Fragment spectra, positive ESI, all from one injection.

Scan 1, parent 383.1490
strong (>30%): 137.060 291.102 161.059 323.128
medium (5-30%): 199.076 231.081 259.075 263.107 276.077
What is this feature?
Ion formula C22H23O6+; adduct and structure open.
Peaks: 137.060 = C8H9O2+ | 161.059 = C10H9O2+ | 199.076 = C13H11O2+ | 231.081 = C17H11O+ | 263.107 = C18H15O2+ | 276.077 = C18H12O3+• | 291.102 = C19H15O3+ (loss of C3H8O3) | 323.128 = C20H19O4+ (loss of C2H4O2)

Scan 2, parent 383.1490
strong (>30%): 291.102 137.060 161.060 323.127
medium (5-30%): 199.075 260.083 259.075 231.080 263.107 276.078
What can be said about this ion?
Ion formula C22H23O6+; adduct and structure open.
Peaks: 137.060 = C8H9O2+ | 161.060 = C10H9O2+ | 199.075 = C13H11O2+ | 231.080 = C17H11O+ | 260.083 = C18H12O2+• | 263.107 = C18H15O2+ | 276.078 = C18H12O3+• | 291.102 = C19H15O3+ (loss of C3H8O3) | 323.127 = C20H19O4+ (loss of C2H4O2)

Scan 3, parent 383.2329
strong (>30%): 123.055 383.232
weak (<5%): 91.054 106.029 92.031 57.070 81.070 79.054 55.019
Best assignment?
Ion formula C23H31N2O3+; adduct and structure open.
Peaks: 91.054 = C7H7+ | 123.055 = C6H7N2O+ | 383.232 = precursor

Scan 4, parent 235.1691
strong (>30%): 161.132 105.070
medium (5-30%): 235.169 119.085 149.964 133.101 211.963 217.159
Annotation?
Ion formula C15H23O2+; adduct and structure open.
Peaks: 105.070 = C8H9+ | 119.085 = C9H11+ | 133.101 = C10H13+ | 161.132 = C12H17+ (loss of C3H6O2) | 217.159 = C15H21O+ (loss of H2O) | 235.169 = precursor

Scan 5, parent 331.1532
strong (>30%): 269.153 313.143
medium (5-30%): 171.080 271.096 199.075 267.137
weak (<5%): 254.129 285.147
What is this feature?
Ion formula C19H23O5+; adduct and structure open.
Peaks: 171.080 = C12H11O+ | 199.075 = C13H11O2+ | 267.137 = C18H19O2+ (loss of CH2O2 + H2O) | 269.153 = C18H21O2+ (loss of CH2O3) | 271.096 = C16H15O4+ (loss of C3H8O) | 313.143 = C19H21O4+ (loss of H2O)

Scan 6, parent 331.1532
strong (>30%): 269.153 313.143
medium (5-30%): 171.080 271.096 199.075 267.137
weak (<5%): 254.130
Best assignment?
Ion formula C19H23O5+; adduct and structure open.
Peaks: 171.080 = C12H11O+ | 199.075 = C13H11O2+ | 267.137 = C18H19O2+ (loss of CH2O2 + H2O) | 269.153 = C18H21O2+ (loss of CH2O3) | 271.096 = C16H15O4+ (loss of C3H8O) | 313.143 = C19H21O4+ (loss of H2O)

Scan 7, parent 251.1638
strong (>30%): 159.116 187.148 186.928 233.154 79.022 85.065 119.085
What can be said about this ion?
Ion formula C15H23O3+; adduct and structure open.
Peaks: 85.065 = C5H9O+ | 119.085 = C9H11+ | 159.116 = C12H15+ (loss of C3H8O3) | 187.148 = C14H19+ (loss of CH2O2 + H2O) | 233.154 = C15H21O2+ (loss of H2O)

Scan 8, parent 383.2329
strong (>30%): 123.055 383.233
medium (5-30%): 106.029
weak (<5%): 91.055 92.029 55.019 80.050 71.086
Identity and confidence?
Ion formula C23H31N2O3+; adduct and structure open.
Peaks: 91.055 = C7H7+ | 106.029 = C6H4NO+ | 123.055 = C6H7N2O+ | 383.233 = precursor

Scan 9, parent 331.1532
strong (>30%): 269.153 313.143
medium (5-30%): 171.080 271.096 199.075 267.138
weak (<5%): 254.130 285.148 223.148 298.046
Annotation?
Ion formula C19H23O5+; adduct and structure open.
Peaks: 171.080 = C12H11O+ | 199.075 = C13H11O2+ | 267.138 = C18H19O2+ (loss of CH2O2 + H2O) | 269.153 = C18H21O2+ (loss of CH2O3) | 271.096 = C16H15O4+ (loss of C3H8O) | 313.143 = C19H21O4+ (loss of H2O)

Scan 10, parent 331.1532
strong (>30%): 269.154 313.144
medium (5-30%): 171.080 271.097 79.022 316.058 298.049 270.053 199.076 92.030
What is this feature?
Ion formula C19H23O5+; adduct and structure open.
Peaks: 171.080 = C12H11O+ | 199.076 = C13H11O2+ | 269.154 = C18H21O2+ (loss of CH2O3) | 271.097 = C16H15O4+ (loss of C3H8O) | 313.144 = C19H21O4+ (loss of H2O)

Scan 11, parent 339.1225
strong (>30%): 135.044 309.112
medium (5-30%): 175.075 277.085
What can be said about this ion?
Ion formula C20H19O5+; adduct and structure open.
Peaks: 135.044 = C8H7O2+ | 175.075 = C11H11O2+ | 277.085 = C18H13O3+ (loss of C2H6O2) | 309.112 = C19H17O4+ (loss of CH2O)
Chance of each structure for C20H20O6 [M+H-H2O]+: Pluviatilol, COc1cc(C2OCC3C(c4ccc5c(c4)OCO5)OCC23)ccc1O 0.22 | Cubebin, OC1OCC(Cc2ccc3c(c2)OCO3)C1Cc1ccc2c(c1)OCO2 0.19 | dihydrosesamin, OCC1C(Cc2ccc3c(c2)OCO3)COC1c1ccc2c(c1)OCO2 0.04 | COc1cc(C=CCO)cc2c1OC(c1ccc3c(c1)OCO3)C2CO (in silico) 0.04 | other 0.51

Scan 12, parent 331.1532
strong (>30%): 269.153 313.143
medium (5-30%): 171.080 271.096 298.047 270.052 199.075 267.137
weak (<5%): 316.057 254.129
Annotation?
Ion formula C19H23O5+; adduct and structure open.
Peaks: 171.080 = C12H11O+ | 199.075 = C13H11O2+ | 267.137 = C18H19O2+ (loss of CH2O2 + H2O) | 269.153 = C18H21O2+ (loss of CH2O3) | 271.096 = C16H15O4+ (loss of C3H8O) | 313.143 = C19H21O4+ (loss of H2O)
